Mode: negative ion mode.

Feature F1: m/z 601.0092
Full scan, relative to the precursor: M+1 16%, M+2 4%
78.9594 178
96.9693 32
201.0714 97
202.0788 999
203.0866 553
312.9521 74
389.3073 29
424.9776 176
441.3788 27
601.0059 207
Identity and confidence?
Likely formula C15H22N2O18P2 ([M+Na-2H]-, ion C15H20N2NaO18P2-). This ion alone may not settle the call. (p = 0.93). RT 8.6 min. Energy setting: 33.
Assigned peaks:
78.9594 = O3P-
424.9776 = C9H12N2NaO12P2-
601.0059 = C15H20N2NaO18P2- precursor

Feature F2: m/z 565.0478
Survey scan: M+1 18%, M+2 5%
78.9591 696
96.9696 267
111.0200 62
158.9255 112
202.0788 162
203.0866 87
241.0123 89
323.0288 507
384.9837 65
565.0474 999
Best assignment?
C15H24N2O17P2, seen as [M-H]-. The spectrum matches Uridine diphosphate glucose, O=c1ccn(C2OC(COP(=O)(O)OP(=O)(O)OC3OC(CO)C(O)C(O)C3O)C(O)C2O)c(=O)[nH]1 (MSI level 2). Isomers are not excluded. RT 8.0 min. Energy setting: 33.
Assigned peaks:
78.9591 = O3P-
96.9696 = H2O4P-
111.0200 = C4H3N2O2-
241.0123 = C6H10O8P-
323.0288 = C9H12N2O9P-
384.9837 = C9H11N2O11P2-
565.0474 = C15H23N2O17P2- precursor

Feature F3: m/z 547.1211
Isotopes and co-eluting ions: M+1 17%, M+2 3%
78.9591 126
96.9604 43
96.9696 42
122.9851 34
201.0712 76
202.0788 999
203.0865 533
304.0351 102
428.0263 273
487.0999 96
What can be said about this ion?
Citicoline, C[N+](C)(C)CCOP(=O)(O)OP(=O)([O-])OCC1OC(n2ccc(N)nc2=O)C(O)C1O or a close isomer (C14H26N4O11P2, [M+CH3COO]-). Class: Pyrimidine nucleotides. This ion alone may not settle the call. (p = 0.93). RT 7.9 min. Energy setting: 33.
Assigned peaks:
78.9591 = O3P-
96.9696 = H2O4P-
304.0351 = C7H16NO8P2-
428.0263 = C11H16N3O11P2-
487.0999 = C14H25N4O11P2- (loss of C2H4O2)

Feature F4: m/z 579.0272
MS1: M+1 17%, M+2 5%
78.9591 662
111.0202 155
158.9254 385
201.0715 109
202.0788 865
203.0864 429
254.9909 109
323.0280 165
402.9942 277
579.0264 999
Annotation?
Likely formula C15H22N2O18P2 ([M-H]-, ion C15H21N2O18P2-). Class: Pyrimidine nucleotides. (p = 0.99). RT 8.5 min. Energy setting: 33.
Assigned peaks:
78.9591 = O3P-
111.0202 = C4H3N2O2-
254.9909 = C6H8O9P-
323.0280 = C9H12N2O9P-
402.9942 = C9H13N2O12P2-
579.0264 = C15H21N2O18P2- precursor
Ranked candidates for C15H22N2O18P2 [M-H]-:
Uridine 5'-diphosphoglucuronic acid, O=C(O)C1OC(OP(=O)(O)OP(=O)(O)OCC2OC(n3ccc(=O)[nH]c3=O)C(O)C2O)C(O)C(O)C1O, p=30%
O=CC(O)C(O)C(O)C(OP(=O)(OCC1OC(n2ccc(=O)[nH]c2=O)C(O)C1O)OP(=O)(O)O)C(=O)O, p=7%
O=CC(O)C(O)C(O)C(O)C(=O)OP(=O)(OCC1OC(n2ccc(=O)[nH]c2=O)C(O)C1O)OP(=O)(O)O, p=7%
O=CC(OP(=O)(OCC1OC(n2ccc(=O)[nH]c2=O)C(O)C1O)OP(=O)(O)O)C(O)C(O)C(O)C(=O)O, p=6%
O=C(OP(=O)(OCC1OC(n2ccc(=O)[nH]c2=O)C(O)C1O)OP(=O)(O)O)C1OC(O)C(O)C(O)C1O, p=5%
other, p=45%

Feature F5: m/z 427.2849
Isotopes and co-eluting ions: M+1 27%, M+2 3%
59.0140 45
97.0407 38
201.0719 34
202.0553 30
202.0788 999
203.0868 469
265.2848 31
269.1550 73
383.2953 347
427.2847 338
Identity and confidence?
Best formula C27H40O4 as [M-H]-; not identified further. RT 12.7 min. Energy setting: 33.
Assigned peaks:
59.0140 = C2H3O2-
269.1550 = C18H21O2-
383.2953 = C26H39O2- (loss of CO2)
427.2847 = C27H39O4- precursor

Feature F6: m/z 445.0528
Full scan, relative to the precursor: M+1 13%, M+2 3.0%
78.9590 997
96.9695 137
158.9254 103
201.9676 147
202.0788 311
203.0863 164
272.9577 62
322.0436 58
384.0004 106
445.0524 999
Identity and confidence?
Putatively Cdp-ethanolamine (C11H20N4O11P2, [M-H]-): NCCOP(=O)(O)OP(=O)(O)OCC1OC(n2ccc(N)nc2=O)C(O)C1O. RT 8.0 min. Energy setting: 33.
Assigned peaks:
78.9590 = O3P- metaphosphate
96.9695 = H2O4P- dihydrogen phosphate
201.9676 = C2H6NO6P2-
272.9577 = C5H7O9P2-
322.0436 = C9H13N3O8P-
384.0004 = C9H12N3O10P2- (loss of C2H7NO)
445.0524 = C11H19N4O11P2- precursor

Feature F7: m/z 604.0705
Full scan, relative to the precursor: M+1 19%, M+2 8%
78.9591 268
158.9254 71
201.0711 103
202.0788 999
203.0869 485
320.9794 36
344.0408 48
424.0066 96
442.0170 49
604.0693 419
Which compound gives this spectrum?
Likely formula C16H25N5O16P2 ([M-H]-, ion C16H24N5O16P2-). Class: Purine nucleotides. (p = 0.97). RT 8.4 min. Energy setting: 33.
Assigned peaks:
78.9591 = O3P-
424.0066 = C10H12N5O10P2-
442.0170 = C10H14N5O11P2-
604.0693 = C16H24N5O16P2- precursor
Ranked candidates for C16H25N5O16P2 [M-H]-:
Guanosine diphosphate mannose, Nc1nc2c(ncn2C2OC(COP(=O)(O)OP(=O)(O)OC3OC(CO)C(O)C(O)C3O)C(O)C2O)c(=O)[nH]1, p=30%
Nc1nc2c(ncn2C2OC(COP(=O)(OC(CO)C(O)C(O)C(O)C=O)OP(=O)(O)O)C(O)C2O)c(=O)[nH]1, p=6%
N=c1nc(O)c2ncn(C3OC(COP(=O)(O)OP(=O)(O)OC4(CO)OCC(O)C(O)C4O)C(O)C3O)c2[nH]1, p=5%
Nc1nc2c(ncn2C2OC(COP(=O)(O)OP(=O)(O)OCC3OC(O)C(O)C(O)C3O)C(O)C2O)c(=O)[nH]1, p=4%
Nc1nc2c(ncn2C2OC(COP(=O)(O)OP(=O)(O)OCC3(O)OC(CO)C(O)C3O)C(O)C2O)c(=O)[nH]1, p=3%
other, p=52%

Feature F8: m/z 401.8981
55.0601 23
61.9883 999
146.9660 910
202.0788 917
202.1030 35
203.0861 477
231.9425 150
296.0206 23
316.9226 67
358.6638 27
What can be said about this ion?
Unassigned. RT 12.5 min. Energy setting: 33.

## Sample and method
Instrument: Thermo Orbitrap Exploris 120
Run type: pooled QC
Sample: material: Colon; chromatography: HILIC; ACQUITY UPLC BEH Amide (150 x 2.1 mm, 1.7 μm)
Title: The colon tissues from TIGARf/f mice,DSS-induced TIGARf/f mice,TIGARf/fVil1-Cre mice and DSS-induced TIGARf/fVil1-Cre mice
Accession: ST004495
